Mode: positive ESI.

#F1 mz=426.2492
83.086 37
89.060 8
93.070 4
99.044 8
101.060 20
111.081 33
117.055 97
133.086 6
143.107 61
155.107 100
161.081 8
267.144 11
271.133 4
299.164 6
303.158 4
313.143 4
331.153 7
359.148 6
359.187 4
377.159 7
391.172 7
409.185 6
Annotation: C22H36NO7+; most likely C22H32O7 as [M+NH4]+. No structure assigned. Estimated probability 0.94. Elutes at 475 s.
Peak assignments: 83.086: C6H11+; 89.060: C4H9O2+; 99.044: C5H7O2+; 101.060: C5H9O2+; 111.081: C7H11O+; 117.055: C5H9O3+; 133.086: C6H13O3+; 143.107: C8H15O2+; 155.107: C9H15O2+; 161.081: C7H13O4+; 267.144: C11H23O7+; 299.164: C19H23O3+; 313.143: C19H21O4+; 331.153: C19H23O5+ (loss of C3H13NO2); 359.187: C21H27O5+ (loss of CH9NO2)

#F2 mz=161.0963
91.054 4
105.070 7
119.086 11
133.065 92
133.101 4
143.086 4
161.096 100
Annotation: Composition C11H13O+; not identified further. Estimated probability 1.00. Elutes at 473 s.
Peak assignments: 91.054: C7H7+ (loss of C4H6O); 105.070: C8H9+ (loss of C3H4O); 119.086: C9H11+ (loss of C2H2O); 133.065: C9H9O+ (loss of C2H4); 133.101: C10H13+ (loss of CO); 143.086: C11H11+ (loss of H2O); 161.096: C11H13O+ precursor

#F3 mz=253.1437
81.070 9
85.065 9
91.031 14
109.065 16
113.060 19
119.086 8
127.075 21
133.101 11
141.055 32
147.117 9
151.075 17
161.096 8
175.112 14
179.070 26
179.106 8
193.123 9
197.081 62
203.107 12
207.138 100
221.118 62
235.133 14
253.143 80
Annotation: C14H21O4+; most likely C14H20O4 as [M+H]+. No structure assigned. Estimated probability 0.88. Elutes at 473 s.
Peak assignments: 81.070: C6H9+; 85.065: C5H9O+; 109.065: C7H9O+; 113.060: C6H9O2+; 119.086: C9H11+; 127.075: C7H11O2+; 133.101: C10H13+; 141.055: C7H9O3+; 147.117: C11H15+; 151.075: C9H11O2+; 161.096: C11H13O+ (loss of C3H8O3); 175.112: C12H15O+ (loss of C2H6O3); 179.070: C10H11O3+ (loss of C4H10O); 179.106: C11H15O2+ (loss of C3H6O2); 193.123: C12H17O2+ (loss of C2H4O2); 197.081: C10H13O4+ (loss of C4H8); 203.107: C13H15O2+ (loss of CH6O2); 207.138: C13H19O2+ (loss of CH2O2); 221.118: C13H17O3+ (loss of CH4O); 235.133: C14H19O3+ (loss of H2O); 253.143: C14H21O4+ precursor

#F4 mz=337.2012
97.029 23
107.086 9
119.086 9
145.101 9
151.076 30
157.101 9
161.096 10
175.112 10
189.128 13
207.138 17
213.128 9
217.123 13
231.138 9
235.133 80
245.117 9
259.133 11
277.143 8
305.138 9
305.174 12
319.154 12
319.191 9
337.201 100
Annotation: Composition C19H29O5+; not identified further. Estimated probability 0.99. Elutes at 473 s.
Peak assignments: 97.029: C5H5O2+; 107.086: C8H11+; 119.086: C9H11+; 145.101: C11H13+; 151.076: C9H11O2+; 157.101: C12H13+; 161.096: C11H13O+; 175.112: C12H15O+; 189.128: C13H17O+; 207.138: C13H19O2+; 217.123: C14H17O2+; 231.138: C15H19O2+; 235.133: C14H19O3+; 259.133: C16H19O3+ (loss of C3H10O2); 277.143: C16H21O4+ (loss of C3H8O); 305.174: C18H25O4+ (loss of CH4O); 319.191: C19H27O4+ (loss of H2O); 337.201: C19H29O5+ precursor

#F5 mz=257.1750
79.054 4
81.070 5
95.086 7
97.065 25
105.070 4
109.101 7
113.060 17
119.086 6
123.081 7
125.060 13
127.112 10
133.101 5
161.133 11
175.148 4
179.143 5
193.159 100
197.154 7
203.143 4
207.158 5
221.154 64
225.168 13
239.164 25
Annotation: Composition C14H25O4+; not identified further. Estimated probability 1.00. Elutes at 479 s.
Peak assignments: 81.070: C6H9+; 95.086: C7H11+; 97.065: C6H9O+; 109.101: C8H13+; 113.060: C6H9O2+; 119.086: C9H11+; 123.081: C8H11O+; 125.060: C7H9O2+; 127.112: C8H15O+; 133.101: C10H13+; 161.133: C12H17+ (loss of C2H8O4); 175.148: C13H19+ (loss of CH6O4); 179.143: C12H19O+ (loss of C2H6O3); 193.159: C13H21O+ (loss of CH2O2 + H2O); 197.154: C12H21O2+ (loss of C2H4O2); 203.143: C14H19O+ (loss of 3 H2O); 221.154: C14H21O2+ (loss of 2 H2O); 239.164: C14H23O3+ (loss of H2O)

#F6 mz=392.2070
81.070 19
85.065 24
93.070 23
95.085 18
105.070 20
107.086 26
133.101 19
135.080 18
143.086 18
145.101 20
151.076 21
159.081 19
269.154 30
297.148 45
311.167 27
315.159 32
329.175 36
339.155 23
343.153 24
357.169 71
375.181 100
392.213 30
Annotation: C21H30NO6+; most likely C21H26O6 as [M+NH4]+. No structure assigned. Estimated probability 0.95. Elutes at 474 s.
Peak assignments: 81.070: C6H9+; 85.065: C5H9O+; 93.070: C7H9+; 95.085: C7H11+; 105.070: C8H9+; 107.086: C8H11+; 133.101: C10H13+; 135.080: C9H11O+; 143.086: C11H11+; 145.101: C11H13+; 151.076: C9H11O2+; 159.081: C11H11O+; 269.154: C18H21O2+; 297.148: C19H21O3+ (loss of C2H9NO3); 315.159: C19H23O4+ (loss of C2H7NO2); 329.175: C20H25O4+ (loss of CH5NO2); 357.169: C21H25O5+ (loss of H2O + NH3); 375.181: C21H27O6+ (loss of NH3)

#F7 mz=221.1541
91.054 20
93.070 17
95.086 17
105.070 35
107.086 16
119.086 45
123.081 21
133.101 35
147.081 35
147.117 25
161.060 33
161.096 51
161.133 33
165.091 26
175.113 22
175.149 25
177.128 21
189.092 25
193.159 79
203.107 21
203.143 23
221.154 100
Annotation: Composition C14H21O2+; not identified further. Estimated probability 1.00. May be an in-source fragment of F5. Elutes at 482 s.
Peak assignments: 91.054: C7H7+; 93.070: C7H9+; 95.086: C7H11+; 105.070: C8H9+; 107.086: C8H11+; 119.086: C9H11+; 123.081: C8H11O+ (loss of C6H10O); 133.101: C10H13+ (loss of C4H8O2); 147.081: C10H11O+ (loss of C4H10O); 147.117: C11H15+ (loss of C3H6O2); 161.096: C11H13O+ (loss of C3H8O); 161.133: C12H17+ (loss of C2H4O2); 165.091: C10H13O2+ (loss of C4H8); 175.113: C12H15O+ (loss of C2H6O); 175.149: C13H19+ (loss of CH2O2); 177.128: C12H17O+ (loss of C2H4O); 193.159: C13H21O+ (loss of CO); 203.143: C14H19O+ (loss of H2O); 221.154: C14H21O2+ precursor

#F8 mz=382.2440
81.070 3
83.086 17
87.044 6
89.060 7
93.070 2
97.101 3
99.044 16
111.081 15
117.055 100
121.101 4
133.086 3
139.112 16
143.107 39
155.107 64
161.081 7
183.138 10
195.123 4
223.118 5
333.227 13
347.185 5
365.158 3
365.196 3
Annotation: C17H36NO8+; most likely C17H32O8 as [M+NH4]+. No structure assigned. Estimated probability 0.93. Elutes at 479 s.
Peak assignments: 83.086: C6H11+; 87.044: C4H7O2+; 89.060: C4H9O2+; 99.044: C5H7O2+; 111.081: C7H11O+; 117.055: C5H9O3+; 121.101: C9H13+; 139.112: C9H15O+; 143.107: C8H15O2+; 155.107: C9H15O2+; 161.081: C7H13O4+; 183.138: C11H19O2+; 223.118: C9H19O6+

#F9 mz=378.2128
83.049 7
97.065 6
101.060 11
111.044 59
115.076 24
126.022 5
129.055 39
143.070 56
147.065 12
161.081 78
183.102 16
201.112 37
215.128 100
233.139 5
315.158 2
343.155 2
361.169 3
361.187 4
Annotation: C17H32NO8+; most likely C17H28O8 as [M+NH4]+. No structure assigned. Estimated probability 1.00. Elutes at 477 s.
Chance of each structure for C17H28O8 [M+NH4]+: COC(=O)CCCCC(=O)OCCCCOC(=O)CCCCC(=O)O (in silico), p=0.07; O=C(O)CCCCCC(=O)OCCCCOC(=O)CCCCC(=O)O (in silico), p=0.04; not listed, p=0.89
Peak assignments: 83.049: C5H7O+; 97.065: C6H9O+; 101.060: C5H9O2+; 111.044: C6H7O2+; 115.076: C6H11O2+; 129.055: C6H9O3+; 143.070: C7H11O3+; 147.065: C6H11O4+; 161.081: C7H13O4+; 183.102: C10H15O3+; 201.112: C10H17O4+; 215.128: C11H19O4+; 233.139: C11H21O5+

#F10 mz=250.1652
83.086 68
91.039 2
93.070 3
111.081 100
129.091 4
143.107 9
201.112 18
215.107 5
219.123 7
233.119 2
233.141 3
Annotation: Composition C11H24NO5+; not identified further. Estimated probability 1.00. Elutes at 471 s.
Peak assignments: 83.086: C6H11+; 111.081: C7H11O+; 143.107: C8H15O2+; 201.112: C10H17O4+ (loss of CH7NO); 219.123: C10H19O5+ (loss of CH5N)

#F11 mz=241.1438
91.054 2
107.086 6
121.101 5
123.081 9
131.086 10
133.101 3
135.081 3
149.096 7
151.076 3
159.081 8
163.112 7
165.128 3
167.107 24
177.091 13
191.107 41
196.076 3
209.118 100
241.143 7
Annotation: C13H21O4+; most likely C13H20O4 as [M+H]+. No structure assigned. Estimated probability 0.99. Elutes at 474 s.
Peak assignments: 107.086: C8H11+; 121.101: C9H13+; 123.081: C8H11O+; 131.086: C10H11+; 149.096: C10H13O+ (loss of C3H8O3); 159.081: C11H11O+ (loss of C2H10O3); 163.112: C11H15O+ (loss of C2H6O3); 167.107: C10H15O2+ (loss of C3H6O2); 177.091: C11H13O2+ (loss of C2H8O2); 191.107: C12H15O2+ (loss of CH6O2); 209.118: C12H17O3+ (loss of CH4O); 241.143: C13H21O4+ precursor

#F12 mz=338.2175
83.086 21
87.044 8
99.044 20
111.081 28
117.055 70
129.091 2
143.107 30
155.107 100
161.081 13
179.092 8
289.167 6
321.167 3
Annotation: C15H32NO7+; most likely C15H28O7 as [M+NH4]+. No structure assigned. Estimated probability 0.97. Elutes at 479 s.
Peak assignments: 83.086: C6H11+; 87.044: C4H7O2+; 99.044: C5H7O2+; 111.081: C7H11O+; 117.055: C5H9O3+; 143.107: C8H15O2+; 155.107: C9H15O2+; 161.081: C7H13O4+; 179.092: C7H15O5+

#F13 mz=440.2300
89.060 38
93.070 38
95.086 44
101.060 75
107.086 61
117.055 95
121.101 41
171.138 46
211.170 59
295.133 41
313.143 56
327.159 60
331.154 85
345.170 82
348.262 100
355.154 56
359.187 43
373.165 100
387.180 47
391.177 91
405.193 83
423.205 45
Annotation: C22H34NO8+; most likely C22H30O8 as [M+NH4]+. No structure assigned. Estimated probability 0.95. Elutes at 475 s.
Peak assignments: 89.060: C4H9O2+; 93.070: C7H9+; 95.086: C7H11+; 101.060: C5H9O2+; 107.086: C8H11+; 117.055: C5H9O3+; 121.101: C9H13+; 171.138: C10H19O2+; 211.170: C13H23O2+; 295.133: C19H19O3+; 313.143: C19H21O4+; 327.159: C20H23O4+; 331.154: C19H23O5+; 345.170: C20H25O5+ (loss of C2H9NO3); 355.154: C21H23O5+ (loss of CH11NO3); 359.187: C21H27O5+ (loss of CH7NO3); 373.165: C21H25O6+ (loss of CH9NO2); 387.180: C22H27O6+ (loss of 2 H2O + NH3); 405.193: C22H29O7+ (loss of H2O + NH3)

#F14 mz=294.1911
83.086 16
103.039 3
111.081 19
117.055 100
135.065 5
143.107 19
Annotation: Tentative composition C13H28NO6+. Estimated probability 0.84. Elutes at 478 s.
Peak assignments: 83.086: C6H11+; 111.081: C7H11O+; 117.055: C5H9O3+; 135.065: C5H11O4+; 143.107: C8H15O2+

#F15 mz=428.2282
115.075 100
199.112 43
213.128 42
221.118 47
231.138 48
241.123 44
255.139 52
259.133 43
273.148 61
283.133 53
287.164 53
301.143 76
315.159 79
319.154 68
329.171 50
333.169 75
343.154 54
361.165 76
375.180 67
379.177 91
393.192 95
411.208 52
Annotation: C21H34NO8+; most likely C21H30O8 as [M+NH4]+. No structure assigned. Estimated probability 0.94. Elutes at 470 s.
Peak assignments: 115.075: C6H11O2+; 199.112: C14H15O+; 213.128: C15H17O+; 221.118: C13H17O3+; 231.138: C15H19O2+; 283.133: C18H19O3+; 287.164: C18H23O3+; 301.143: C18H21O4+; 315.159: C19H23O4+; 319.154: C18H23O5+; 333.169: C19H25O5+ (loss of C2H9NO3); 343.154: C20H23O5+ (loss of CH11NO3); 361.165: C20H25O6+ (loss of CH9NO2); 375.180: C21H27O6+ (loss of 2 H2O + NH3); 393.192: C21H29O7+ (loss of H2O + NH3)

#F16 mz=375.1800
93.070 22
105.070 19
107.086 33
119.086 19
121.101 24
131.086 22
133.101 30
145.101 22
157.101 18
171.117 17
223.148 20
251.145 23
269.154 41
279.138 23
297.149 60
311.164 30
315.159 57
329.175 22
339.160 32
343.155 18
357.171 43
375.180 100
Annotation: Composition C21H27O6+; not identified further. Estimated probability 1.00. Elutes at 472 s.
Peak assignments: 93.070: C7H9+; 105.070: C8H9+; 107.086: C8H11+; 119.086: C9H11+; 121.101: C9H13+; 131.086: C10H11+; 133.101: C10H13+; 145.101: C11H13+; 157.101: C12H13+; 171.117: C13H15+; 223.148: C17H19+; 269.154: C18H21O2+; 279.138: C19H19O2+ (loss of C2H8O4); 297.149: C19H21O3+ (loss of C2H6O3); 311.164: C20H23O3+ (loss of CH2O2 + H2O); 315.159: C19H23O4+ (loss of C2H4O2); 329.175: C20H25O4+ (loss of CH2O2); 339.160: C21H23O4+ (loss of 2 H2O); 343.155: C20H23O5+ (loss of CH4O); 357.171: C21H25O5+ (loss of H2O); 375.180: C21H27O6+ precursor

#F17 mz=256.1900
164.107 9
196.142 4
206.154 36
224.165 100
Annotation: C14H26NO3+; most likely C14H25NO3 as [M+H]+. No structure assigned. Estimated probability 0.96. Elutes at 480 s.
Peak assignments: 206.154: C13H20NO+ (loss of CH6O2); 224.165: C13H22NO2+ (loss of CH4O)

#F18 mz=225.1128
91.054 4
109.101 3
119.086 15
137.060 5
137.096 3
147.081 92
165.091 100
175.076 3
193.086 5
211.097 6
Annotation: C12H17O4+; most likely C12H16O4 as [M+H]+. No structure assigned. Estimated probability 0.95. Elutes at 482 s.
Peak assignments: 119.086: C9H11+; 137.060: C8H9O2+ (loss of C4H8O2); 147.081: C10H11O+ (loss of C2H6O3); 165.091: C10H13O2+ (loss of C2H4O2); 193.086: C11H13O3+ (loss of CH4O); 211.097: C11H15O4+ (loss of CH2)

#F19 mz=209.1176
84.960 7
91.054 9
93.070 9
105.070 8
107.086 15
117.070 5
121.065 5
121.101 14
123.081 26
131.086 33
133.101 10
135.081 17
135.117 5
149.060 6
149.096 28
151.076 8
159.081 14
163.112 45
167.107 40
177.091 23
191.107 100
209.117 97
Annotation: Composition C12H17O3+; not identified further. Estimated probability 1.00. Elutes at 474 s.
Peak assignments: 91.054: C7H7+; 93.070: C7H9+; 105.070: C8H9+; 107.086: C8H11+; 117.070: C9H9+ (loss of C3H8O3); 121.065: C8H9O+ (loss of C4H8O2); 121.101: C9H13+ (loss of C3H4O3); 123.081: C8H11O+ (loss of C4H6O2); 131.086: C10H11+ (loss of C2H6O3); 133.101: C10H13+ (loss of C2H4O3); 135.081: C9H11O+ (loss of C3H6O2); 135.117: C10H15+ (loss of C2H2O3); 149.060: C9H9O2+ (loss of C3H8O); 149.096: C10H13O+ (loss of C2H4O2); 151.076: C9H11O2+ (loss of C3H6O); 159.081: C11H11O+ (loss of CH6O2); 163.112: C11H15O+ (loss of CH2O2); 167.107: C10H15O2+ (loss of C2H2O); 177.091: C11H13O2+ (loss of CH4O); 191.107: C12H15O2+ (loss of H2O); 209.117: C12H17O3+ precursor

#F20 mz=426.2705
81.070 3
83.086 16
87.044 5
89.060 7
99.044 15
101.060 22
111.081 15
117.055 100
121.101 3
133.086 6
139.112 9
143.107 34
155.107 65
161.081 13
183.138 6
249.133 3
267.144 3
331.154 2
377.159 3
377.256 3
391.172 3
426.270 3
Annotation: C19H40NO9+; most likely C19H36O9 as [M+NH4]+. No structure assigned. Estimated probability 0.95. Elutes at 481 s.
Chance of each structure for C19H36O9 [M+NH4]+: COC(=O)CCCCCCOCCOCCOCCOCCOCC(=O)OC (in silico), p=0.11; not listed, p=0.89
Peak assignments: 83.086: C6H11+; 87.044: C4H7O2+; 89.060: C4H9O2+; 99.044: C5H7O2+; 101.060: C5H9O2+; 111.081: C7H11O+; 117.055: C5H9O3+; 133.086: C6H13O3+; 139.112: C9H15O+; 143.107: C8H15O2+; 155.107: C9H15O2+; 161.081: C7H13O4+; 183.138: C11H19O2+; 426.270: C19H40NO9+ precursor

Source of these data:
Source given for the study: environmental samples
MS platform: Q Exactive
Study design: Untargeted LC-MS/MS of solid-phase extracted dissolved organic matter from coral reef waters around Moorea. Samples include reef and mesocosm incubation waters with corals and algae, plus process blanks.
Setting: coral reef, Moorea
Material: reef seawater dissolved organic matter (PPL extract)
Extract: solid-phase extraction (PPL)
Study: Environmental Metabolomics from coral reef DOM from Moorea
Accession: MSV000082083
